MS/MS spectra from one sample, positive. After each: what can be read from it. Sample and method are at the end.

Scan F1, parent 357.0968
268.073 ... 4 = C16H12O4+•, 296.068 ... 15 = C17H12O5+•, 299.055 ... 3 = C16H11O6+ (loss of C3H6O), 313.070 ... 2 = C17H13O6+ (loss of C2H4O), 314.078 ... 10 = C17H14O6+•, 323.055 ... 2 = C18H11O6+ (loss of CH6O), 324.063 ... 8 = C18H12O6+•, 341.065 ... 17 = C18H13O7+ (loss of CH4), 342.073 ... 7 = C18H14O7+•, 357.097 ... 100 = C19H17O7+ (precursor)
Annotation?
C19H16O7, seen as [M+H]+. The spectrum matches 7,9-dimethoxy-6-(4-methoxyphenyl)-[1,3]dioxolo[4,5-g]chromen-8-one, COc1ccc(-c2oc3cc4c(c(OC)c3c(=O)c2OC)OCO4)cc1 (MSI level 2). Eluted at 8.2 min.

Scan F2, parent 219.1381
151.075 ... 2 = C9H11O2+ (loss of C5H8), 162.067 ... 3 = C10H10O2+•, 173.096 ... 5 = C12H13O+ (loss of C2H6O), 176.084 ... 3 = C11H12O2+•, 177.091 ... 15 = C11H13O2+ (loss of C3H6), 188.119 ... 17 = C13H16O+•, 190.099 ... 9 = C12H14O2+•, 191.107 ... 2 = C12H15O2+ (loss of C2H4), 204.114 ... 5 = C13H16O2+•, 219.138 ... 100 = C14H19O2+ (precursor)
Identity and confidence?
The ion is C14H19O2+. Eluted at 8.3 min.

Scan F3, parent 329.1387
103.054 ... 41 = C8H7+, 131.049 ... 48 = C9H7O+, 137.060 ... 68 = C8H9O2+, 148.052 ... 51 = C9H8O2+•, 151.075 ... 65 = C9H11O2+, 163.075 ... 100 = C10H11O2+, 176.047 ... 68 = C10H8O3+•, 177.091 ... 72 = C11H13O2+, 191.070 ... 41 = C11H11O3+, 329.138 ... 53 = C19H21O5+ (precursor)
Best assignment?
The ion is C19H21O5+. Eluted at 8.4 min.

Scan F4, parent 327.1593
211.111 ... 5 = C15H15O+, 238.099 ... 6, 239.107 ... 24 = C16H15O2+ (loss of C4H8O2), 241.122 ... 7 = C16H17O2+ (loss of C4H6O2), 266.131 ... 4, 281.154 ... 58 = C19H21O2+ (loss of CH2O2), 283.169 ... 13 = C19H23O2+ (loss of CO2), 299.164 ... 100 = C19H23O3+ (loss of CO), 327.158 ... 39 = C20H23O4+ (precursor)
Annotation?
The ion is C20H23O4+. Eluted at 8.6 min.
Candidates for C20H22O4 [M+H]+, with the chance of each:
  triptonolide, CC(C)c1ccc2c(c1O)C(=O)CC1C3=C(CCC21C)C(=O)OC3 0.24
  CC(C)C1=CC2=CC3OC(=O)C4(C)CCC=C(C2=C(O)C1=O)C34C 0.11
  CC(C)c1cc2c(cc1O)C1(C)CCCC3(C)C(=O)OC(=C31)C2=O 0.09
  Triptoquinonide, CC(C)C1=CC(=O)C2=C(CCC3C4=C(CCC23C)C(=O)OC4)C1=O 0.05
  none of these 0.51

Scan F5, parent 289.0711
90.977 ... 30, 106.086 ... 4, 220.934 ... 6, 229.050 ... 100 = C13H9O4+ (loss of C2H4O2), 257.044 ... 17 = C14H9O5+ (loss of CH4O), 289.070 ... 10 = C15H13O6+ (precursor)
Annotation?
Likely formula C15H12O6 ([M+H]+, ion C15H13O6+). Eluted at 8.7 min.

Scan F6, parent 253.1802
93.070 ... 48 = C7H9+, 95.086 ... 43 = C7H11+, 107.086 ... 32 = C8H11+, 141.055 ... 36 = C7H9O3+, 151.075 ... 37 = C9H11O2+, 155.070 ... 42 = C8H11O3+ (loss of C7H14), 169.086 ... 83 = C9H13O3+ (loss of C6H12), 183.102 ... 100 = C10H15O3+ (loss of C5H10), 197.117 ... 81 = C11H17O3+ (loss of C4H8), 253.180 ... 89 = C15H25O3+ (precursor)
Annotation?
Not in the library, but it fragments like 4,4a-Dimethyl-6-prop-1-en-2-yl-1,3,4,5,6,7-hexahydronaphthalen-2-one (C=C(C)C1CC=C2CC(=O)CC(C)C2(C)C1) offset by +34.0055 = +H2O2. Formula C15H24O3, [M+H]+. The link is tentative. Eluted at 8.7 min.

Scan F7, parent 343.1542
135.044 ... 24 = C8H7O2+, 163.112 ... 30 = C11H15O+, 173.096 ... 25 = C12H13O+, 189.054 ... 20 = C11H9O3+, 203.070 ... 30 = C12H11O3+, 229.086 ... 100 = C14H13O3+, 255.101 ... 15 = C16H15O3+ (loss of C4H8O2), 297.148 ... 21 = C19H21O3+ (loss of CH2O2), 325.143 ... 31 = C20H21O4+ (loss of H2O), 343.154 ... 56 = C20H23O5+ (precursor)
Best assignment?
Likely formula C20H22O5 ([M+H]+, ion C20H23O5+). Eluted at 8.8 min.
Candidates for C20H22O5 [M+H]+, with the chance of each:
  C=CC(C)(CC1CC(C)C(=O)O1)c1c(O)c2c(C)cccc2oc1=O 0.10
  none of these 0.90

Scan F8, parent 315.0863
121.028 ... 7 = C7H5O2+, 213.055 ... 55 = C13H9O3+, 214.062 ... 6, 227.070 ... 10 = C14H11O3+ (loss of C3H4O3), 237.055 ... 57 = C15H9O3+ (loss of C2H6O3), 241.050 ... 100 = C14H9O4+ (loss of C3H6O2), 255.065 ... 44 = C15H11O4+ (loss of C2H4O2), 283.060 ... 21 = C16H11O5+ (loss of CH4O), 297.076 ... 13 = C17H13O5+ (loss of H2O), 315.086 ... 30 = C17H15O6+ (precursor)
Which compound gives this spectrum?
The ion is C17H15O6+. Eluted at 8.9 min.

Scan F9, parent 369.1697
166.062 ... 3, 168.078 ... 7, 178.099 ... 8, 181.086 ... 20 = C10H13O3+, 194.094 ... 13 = C11H14O3+•, 204.037 ... 5, 209.117 ... 100 = C12H17O3+, 229.050 ... 6 = C13H9O4+, 369.169 ... 6 = C22H25O5+ (precursor)
Identity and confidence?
Tentative composition C22H25O5+. Eluted at 8.9 min.

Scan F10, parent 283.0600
121.029 ... 39 = C7H5O2+, 185.061 ... 9, 199.039 ... 18 = C12H7O3+ (loss of C4H4O2), 213.055 ... 97 = C13H9O3+ (loss of C3H2O2), 227.071 ... 24 = C14H11O3+ (loss of C2O2), 237.055 ... 6 = C15H9O3+ (loss of CH2O2), 241.050 ... 100 = C14H9O4+ (loss of C2H2O), 255.065 ... 18 = C15H11O4+ (loss of CO), 265.049 ... 7 = C16H9O4+ (loss of H2O), 283.060 ... 20 = C16H11O5+ (precursor)
Identity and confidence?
The ion is C16H11O5+. May be an in-source fragment of F8. Eluted at 8.9 min.

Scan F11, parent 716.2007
213.055 ... 34 = C13H9O3+, 227.070 ... 26 = C14H11O3+, 229.050 ... 24 = C13H9O4+, 237.055 ... 51 = C15H9O3+, 241.050 ... 100 = C14H9O4+, 255.065 ... 55 = C15H11O4+, 275.037 ... 38 = C14H11O4S+, 283.060 ... 61 = C16H11O5+, 297.076 ... 22 = C17H13O5+, 315.087 ... 73 = C17H15O6+
Identity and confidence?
Tentative: BE-52440A (C34H34O14S, [M+NH4]+), COC(=O)CC1CC2(SC34CC(CC(=O)OC)OC(C)C3(O)C(=O)c3c(O)cccc3C4=O)C(=O)c3cccc(O)c3C(=O)C2(O)C(C)O1, or a close isomer. Eluted at 8.9 min.

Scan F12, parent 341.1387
135.044 ... 49 = C8H7O2+, 161.096 ... 23 = C11H13O+, 189.091 ... 12 = C12H13O2+, 201.055 ... 100 = C12H9O3+, 219.065 ... 12 = C12H11O4+, 227.070 ... 16 = C14H11O3+, 229.086 ... 18 = C14H13O3+, 241.086 ... 9 = C15H13O3+, 277.122 ... 8 = C19H17O2+ (loss of CH2O2 + H2O), 323.128 ... 13 = C20H19O4+ (loss of H2O)
Identity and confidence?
The ion is C20H21O5+. Eluted at 9.0 min.

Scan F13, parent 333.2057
69.070 ... 46 = C5H9+, 81.070 ... 44 = C6H9+, 95.086 ... 55 = C7H11+, 123.044 ... 39 = C7H7O2+, 149.060 ... 57 = C9H9O2+, 163.075 ... 33 = C10H11O2+, 167.034 ... 94 = C8H7O4+, 177.055 ... 59 = C10H9O3+, 315.196 ... 60 = C20H27O3+ (loss of H2O), 333.204 ... 100 = C20H29O4+ (precursor)
Annotation?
6,8-dihydroxy-3-(10-hydroxyundecyl)-3,4-dihydroisochromen-1-one, C20H30O5, [M+H-H2O]+, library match (level 2). SMILES CC(O)CCCCCCCCCC1Cc2cc(O)cc(O)c2C(=O)O1 Chain, branch and double-bond positions are not determined. Eluted at 9.0 min.

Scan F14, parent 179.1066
91.054 ... 10 = C7H7+ (loss of C4H8O2), 136.052 ... 17 = C8H8O2+•, 138.068 ... 17 = C8H10O2+•, 147.044 ... 10, 147.080 ... 11 = C10H11O+ (loss of CH4O), 148.088 ... 7, 151.075 ... 100 = C9H11O2+ (loss of C2H4), 161.060 ... 7, 164.083 ... 21 = C10H12O2+•, 179.107 ... 51 = C11H15O2+ (precursor)
What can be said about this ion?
Likely formula C11H14O2 ([M+H]+, ion C11H15O2+). Eluted at 9.0 min.
Candidates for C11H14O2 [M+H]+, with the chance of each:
  Methyl isoeugenol, CC=Cc1ccc(OC)c(OC)c1 0.28
  none of these 0.72

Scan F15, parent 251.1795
167.085 ... 24 = C13H11+ (loss of C6H12), 179.085 ... 2, 180.093 ... 3, 181.101 ... 7 = C14H13+ (loss of C5H10), 193.102 ... 3 = C15H13+ (loss of C4H10), 208.125 ... 9 = C16H16+•, 209.132 ... 71 = C16H17+ (loss of C3H6), 251.180 ... 100 = C19H23+ (precursor)
What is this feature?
The ion is C19H23+. Eluted at 9.0 min.

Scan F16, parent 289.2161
55.055 ... 4 = C4H7+, 69.070 ... 5 = C5H9+, 83.086 ... 6 = C6H11+, 97.101 ... 6 = C7H13+, 123.044 ... 100 = C7H7O2+, 137.060 ... 5 = C8H9O2+, 149.060 ... 34 = C9H9O2+, 163.075 ... 30 = C10H11O2+, 177.091 ... 5 = C11H13O2+, 289.216 ... 31 = C19H29O2+ (precursor)
What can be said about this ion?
The ion is C19H29O2+. Eluted at 9.0 min.

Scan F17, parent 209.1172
151.075 ... 11 = C9H11O2+ (loss of C3H6O), 162.068 ... 13 = C10H10O2+•, 166.063 ... 15 = C9H10O3+•, 168.078 ... 31 = C9H12O3+•, 177.091 ... 13 = C11H13O2+ (loss of CH4O), 178.099 ... 49 = C11H14O2+•, 179.070 ... 14 = C10H11O3+ (loss of C2H6), 181.086 ... 76 = C10H13O3+ (loss of C2H4), 194.094 ... 64 = C11H14O3+•, 209.117 ... 100 = C12H17O3+ (precursor)
What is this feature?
The ion is C12H17O3+. Eluted at 9.1 min.
Candidates, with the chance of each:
  alpha-Asarone, CC=Cc1cc(OC)c(OC)cc1OC as [M+H]+ 0.06
  Isoelemicin, CC=Cc1cc(OC)c(OC)c(OC)c1 as [M+H]+ 0.06
  1-(3,4,5-trimethoxyphenyl)propan-2-ol, COc1cc(CC(C)O)cc(OC)c1OC as [M+H-H2O]+ (in silico) 0.03
  none of these 0.85

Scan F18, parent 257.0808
131.049 ... 15 = C9H7O+, 159.044 ... 49 = C10H7O2+ (loss of C5H6O2), 173.060 ... 9 = C11H9O2+ (loss of C4H4O2), 175.039 ... 20 = C10H7O3+ (loss of C5H6O), 187.039 ... 42 = C11H7O3+ (loss of C4H6O), 187.075 ... 9 = C12H11O2+ (loss of C3H2O2), 189.055 ... 78 = C11H9O3+ (loss of C4H4O), 215.070 ... 16 = C13H11O3+ (loss of C2H2O), 229.086 ... 36 = C14H13O3+ (loss of CO), 257.081 ... 100 = C15H13O4+ (precursor)
Best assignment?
Level 3: related to the [M+H-H2O]+ ion of Micromarin F, COc1ccc2ccc(=O)oc2c1CC=C(C)CO, with +O -H2 (+13.9793 Da). Ion formula C15H13O4+. Treat the relationship as a lead only. Eluted at 9.1 min.

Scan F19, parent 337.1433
273.090 ... 5 = C19H13O2+ (loss of C2H8O2), 274.098 ... 6 = C19H14O2+•, 291.102 ... 10 = C19H15O3+ (loss of C2H6O), 293.081 ... 9 = C18H13O4+ (loss of C3H8), 305.117 ... 42 = C20H17O3+ (loss of CH4O), 306.125 ... 16 = C20H18O3+•, 307.097 ... 11 = C19H15O4+ (loss of C2H6), 308.105 ... 10, 322.119 ... 25 = C20H18O4+•, 337.143 ... 100 = C21H21O4+ (precursor)
What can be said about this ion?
The ion is C21H21O4+. Eluted at 9.1 min.

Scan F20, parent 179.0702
91.054 ... 10 = C7H7+ (loss of C3H4O3), 121.065 ... 5 = C8H9O+ (loss of C2H2O2), 136.052 ... 16 = C8H8O2+•, 138.067 ... 15 = C8H10O2+•, 147.044 ... 7 = C9H7O2+ (loss of CH4O), 147.080 ... 12, 148.088 ... 8, 151.075 ... 100 = C9H11O2+ (loss of CO), 161.060 ... 4 = C10H9O2+ (loss of H2O), 164.083 ... 21
Best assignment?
The ion is C10H11O3+. This ion alone may not settle the call. Eluted at 9.2 min.

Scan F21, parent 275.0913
99.044 ... 3, 131.049 ... 8 = C9H7O+, 159.044 ... 5 = C10H7O2+, 175.039 ... 4, 187.039 ... 7 = C11H7O3+ (loss of C4H8O2), 189.054 ... 100 = C11H9O3+ (loss of C4H6O2), 205.049 ... 10 = C11H9O4+ (loss of C4H6O), 217.086 ... 6 = C13H13O3+ (loss of C2H2O2), 229.086 ... 12 = C14H13O3+ (loss of CH2O2), 257.081 ... 19 = C15H13O4+ (loss of H2O)
What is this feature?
The ion is C15H15O5+. Eluted at 9.2 min.

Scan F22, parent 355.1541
151.075 ... 27 = C9H11O2+, 157.065 ... 21 = C11H9O+, 189.091 ... 28 = C12H13O2+, 217.086 ... 21 = C13H13O3+, 291.102 ... 25 = C19H15O3+ (loss of C2H8O2), 305.117 ... 93 = C20H17O3+ (loss of CH6O2), 306.125 ... 34 = C20H18O3+•, 308.104 ... 23 = C19H16O4+•, 322.120 ... 44 = C20H18O4+•, 337.143 ... 100 = C21H21O4+ (loss of H2O)
What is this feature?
The ion is C21H23O5+. Eluted at 9.2 min.

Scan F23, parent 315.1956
81.070 ... 30 = C6H9+, 95.086 ... 34 = C7H11+, 149.059 ... 15 = C9H9O2+, 161.060 ... 19 = C10H9O2+, 163.075 ... 16 = C10H11O2+, 177.055 ... 43 = C10H9O3+, 189.055 ... 15 = C11H9O3+, 189.091 ... 17 = C12H13O2+, 297.184 ... 27 = C20H25O2+ (loss of H2O), 315.195 ... 100 = C20H27O3+ (precursor)
Which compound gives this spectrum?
The ion is C20H27O3+. Eluted at 9.2 min.

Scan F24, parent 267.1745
183.080 ... 7 = C13H11O+ (loss of C6H12), 196.088 ... 2, 197.096 ... 2 = C14H13O+ (loss of C5H10), 207.117 ... 3 = C16H15+ (loss of C3H8O), 209.096 ... 6 = C15H13O+ (loss of C4H10), 224.120 ... 18 = C16H16O+•, 225.127 ... 33 = C16H17O+ (loss of C3H6), 238.135 ... 6 = C17H18O+•, 252.151 ... 3, 267.174 ... 100 = C19H23O+ (precursor)
Which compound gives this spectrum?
Level 4: C19H23O+. Eluted at 9.2 min.

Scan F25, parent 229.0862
129.070 ... 7 = C10H9+, 141.070 ... 3, 142.078 ... 44 = C11H10+•, 157.101 ... 35 = C12H13+ (loss of C2O3), 173.060 ... 4, 173.096 ... 9 = C12H13O+ (loss of C2O2), 185.096 ... 5 = C13H13O+ (loss of CO2), 201.091 ... 26 = C13H13O2+ (loss of CO), 211.076 ... 9, 229.086 ... 100 = C14H13O3+ (precursor)
Best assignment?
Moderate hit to trioxsalen, Cc1cc2cc3c(C)cc(=O)oc3c(C)c2o1; C14H12O3 as [M+H]+. The formula is firmer than the structure. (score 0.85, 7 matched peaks). Eluted at 9.4 min.

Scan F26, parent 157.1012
56.965 ... 3, 74.938 ... 5, 86.061 ... 3, 92.948 ... 4, 115.964 ... 17, 129.070 ... 12 = C10H9+ (loss of C2H4), 133.975 ... 5, 141.070 ... 7 = C11H9+ (loss of CH4), 142.078 ... 88 = C11H10+•, 157.101 ... 100 = C12H13+ (precursor)
Which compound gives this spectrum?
The ion is C12H13+. Possibly formed in the source. Eluted at 9.4 min.

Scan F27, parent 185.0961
59.897 ... 2, 84.960 ... 19, 102.971 ... 5, 128.991 ... 3, 129.070 ... 6 = C10H9+ (loss of C3H4O), 142.078 ... 47 = C11H10+•, 157.101 ... 59 = C12H13+ (loss of CO), 167.085 ... 8 = C13H11+ (loss of H2O), 170.072 ... 7 = C12H10O+•, 185.096 ... 100 = C13H13O+ (precursor)
What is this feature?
The ion is C13H13O+. Possibly formed in the source. Eluted at 9.4 min.

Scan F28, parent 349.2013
123.044 ... 16 = C7H7O2+, 149.060 ... 20 = C9H9O2+, 149.133 ... 19 = C11H17+, 163.075 ... 19 = C10H11O2+, 177.055 ... 47 = C10H9O3+, 189.091 ... 14 = C12H13O2+, 191.070 ... 11 = C11H11O3+, 313.181 ... 19 = C20H25O3+ (loss of 2 H2O), 331.190 ... 100 = C20H27O4+ (loss of H2O), 349.201 ... 44 = C20H29O5+ (precursor)
What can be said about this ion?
Likely formula C20H28O5 ([M+H]+, ion C20H29O5+). Eluted at 9.5 min.
Candidates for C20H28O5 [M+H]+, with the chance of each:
  6,8-dihydroxy-3-(10-oxoundecyl)-3,4-dihydroisochromen-1-one, CC(=O)CCCCCCCCCC1Cc2cc(O)cc(O)c2C(=O)O1 0.27
  none of these 0.73

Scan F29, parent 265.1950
57.070 ... 8 = C4H9+, 167.086 ... 27 = C13H11+ (loss of C7H14), 181.101 ... 52 = C14H13+ (loss of C6H12), 193.100 ... 3 = C15H13+ (loss of C5H12), 195.117 ... 4 = C15H15+ (loss of C5H10), 207.116 ... 3 = C16H15+ (loss of C4H10), 209.132 ... 18 = C16H17+ (loss of C4H8), 222.141 ... 9 = C17H18+•, 223.148 ... 62 = C17H19+ (loss of C3H6), 265.195 ... 100 = C20H25+ (precursor)
What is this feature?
The ion is C20H25+. Eluted at 9.5 min.

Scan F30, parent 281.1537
193.101 ... 4 = C15H13+ (loss of C4H8O2), 211.112 ... 34 = C15H15O+ (loss of C4H6O), 221.094 ... 3, 224.083 ... 17 = C15H12O2+•, 238.099 ... 27 = C16H14O2+•, 239.107 ... 77 = C16H15O2+ (loss of C3H6), 239.145 ... 3, 253.159 ... 3 = C18H21O+ (loss of CO), 266.130 ... 26 = C18H18O2+•, 281.154 ... 100 = C19H21O2+ (precursor)
Best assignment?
The ion is C19H21O2+. Eluted at 9.5 min.

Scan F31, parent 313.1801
193.100 ... 7, 196.089 ... 9, 206.837 ... 5, 211.112 ... 85 = C15H15O+, 239.106 ... 14 = C16H15O2+ (loss of C4H10O), 245.223 ... 5, 253.158 ... 100 = C18H21O+ (loss of C2H4O2), 258.880 ... 5, 281.154 ... 34 = C19H21O2+ (loss of CH4O), 313.179 ... 31 = C20H25O3+ (precursor)
What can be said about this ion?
The ion is C20H25O3+. Possibly formed in the source. Possibly an in-source product of F28. Eluted at 9.5 min.

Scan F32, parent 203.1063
85.008 ... 2, 133.065 ... 10 = C9H9O+ (loss of C4H6O), 147.117 ... 3 = C11H15+ (loss of C2O2), 161.060 ... 8 = C10H9O2+ (loss of C3H6), 162.068 ... 5 = C10H10O2+•, 175.111 ... 7 = C12H15O+ (loss of CO), 185.096 ... 3 = C13H13O+ (loss of H2O), 188.083 ... 6 = C12H12O2+•, 203.106 ... 100 = C13H15O2+ (precursor)
Which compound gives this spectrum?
The ion is C13H15O2+. Eluted at 9.5 min.

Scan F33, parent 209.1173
151.075 ... 10 = C9H11O2+ (loss of C3H6O), 162.067 ... 10 = C10H10O2+•, 166.062 ... 13 = C9H10O3+•, 168.078 ... 32 = C9H12O3+•, 177.091 ... 13 = C11H13O2+ (loss of CH4O), 178.099 ... 42 = C11H14O2+•, 179.070 ... 15 = C10H11O3+ (loss of C2H6), 181.086 ... 67 = C10H13O3+ (loss of C2H4), 194.094 ... 57 = C11H14O3+•, 209.117 ... 100 = C12H17O3+ (precursor)
Best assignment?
The ion is C12H17O3+. Eluted at 9.5 min.
Candidates, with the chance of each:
  alpha-Asarone, CC=Cc1cc(OC)c(OC)cc1OC as [M+H]+ 0.06
  Isoelemicin, CC=Cc1cc(OC)c(OC)c(OC)c1 as [M+H]+ 0.06
  1-(3,4,5-trimethoxyphenyl)propan-2-ol, COc1cc(CC(C)O)cc(OC)c1OC as [M+H-H2O]+ (in silico) 0.03
  none of these 0.85

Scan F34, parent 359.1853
203.107 ... 8, 211.112 ... 24 = C15H15O+, 238.099 ... 21 = C16H14O2+•, 239.107 ... 59 = C16H15O2+, 253.159 ... 15 = C18H21O+, 271.169 ... 8 = C18H23O2+ (loss of C3H4O3), 281.154 ... 100 = C19H21O2+ (loss of C2H6O3), 299.164 ... 64 = C19H23O3+ (loss of C2H4O2), 327.159 ... 8 = C20H23O4+ (loss of CH4O), 359.185 ... 9 = C21H27O5+ (precursor)
What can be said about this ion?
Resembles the [M+H-H2O]+ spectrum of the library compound (COC(=O)C1(C)CCC(=O)C2(C)c3c(O)cc(C(C)C)cc3C(O)C(OC(C)=O)C12, m/z 401.1959); the precursor differs by -C2H2O. Ion formula C21H27O5+. The link is tentative. Eluted at 9.5 min.

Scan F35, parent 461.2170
211.112 ... 20 = C15H15O+, 225.092 ... 5 = C15H13O2+, 238.099 ... 10 = C16H14O2+•, 239.107 ... 60 = C16H15O2+, 266.130 ... 6, 281.154 ... 100 = C19H21O2+, 299.164 ... 11 = C19H23O3+, 309.148 ... 8 = C20H21O3+, 341.175 ... 27 = C21H25O4+, 359.185 ... 9 = C21H27O5+
What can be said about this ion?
The ion is C25H33O8+. Eluted at 9.5 min.

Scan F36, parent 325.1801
223.112 ... 6 = C16H15O+, 240.115 ... 5, 241.122 ... 39 = C16H17O2+ (loss of C5H8O), 265.159 ... 6 = C19H21O+ (loss of C2H4O2), 283.169 ... 100 = C19H23O2+ (loss of C2H2O), 325.180 ... 15 = C21H25O3+ (precursor)
Annotation?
The ion is C21H25O3+. Eluted at 9.7 min.

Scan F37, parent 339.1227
135.044 ... 66 = C8H7O2+, 142.078 ... 17 = C11H10+•, 157.101 ... 18 = C12H13+, 159.080 ... 45 = C11H11O+, 187.075 ... 29 = C12H11O2+, 201.091 ... 13 = C13H13O2+, 205.086 ... 4 = C12H13O3+, 229.086 ... 100 = C14H13O3+, 321.112 ... 6 = C20H17O4+ (loss of H2O), 339.123 ... 7 = C20H19O5+ (precursor)
Best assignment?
Likely formula C20H18O5 ([M+H]+, ion C20H19O5+). Eluted at 9.7 min.

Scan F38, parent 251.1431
91.054 ... 77 = C7H7+, 105.034 ... 14 = C7H5O+, 105.070 ... 9 = C8H9+, 117.070 ... 42 = C9H9+, 129.070 ... 100 = C10H9+, 131.086 ... 12 = C10H11+, 145.101 ... 19 = C11H13+, 155.086 ... 7 = C12H11+ (loss of C6H8O), 233.132 ... 9 = C18H17+ (loss of H2O), 251.143 ... 14 = C18H19O+ (precursor)
What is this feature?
The ion is C18H19O+. Eluted at 9.7 min.

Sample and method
Instrument: Q Exactive
Preparation in this study: Natural product library plates analysed by LC-MS/MS, Q Exactive, positive ionisation mode.
Sample: material: natural product library plate; method: Q Exactive, positive mode
Data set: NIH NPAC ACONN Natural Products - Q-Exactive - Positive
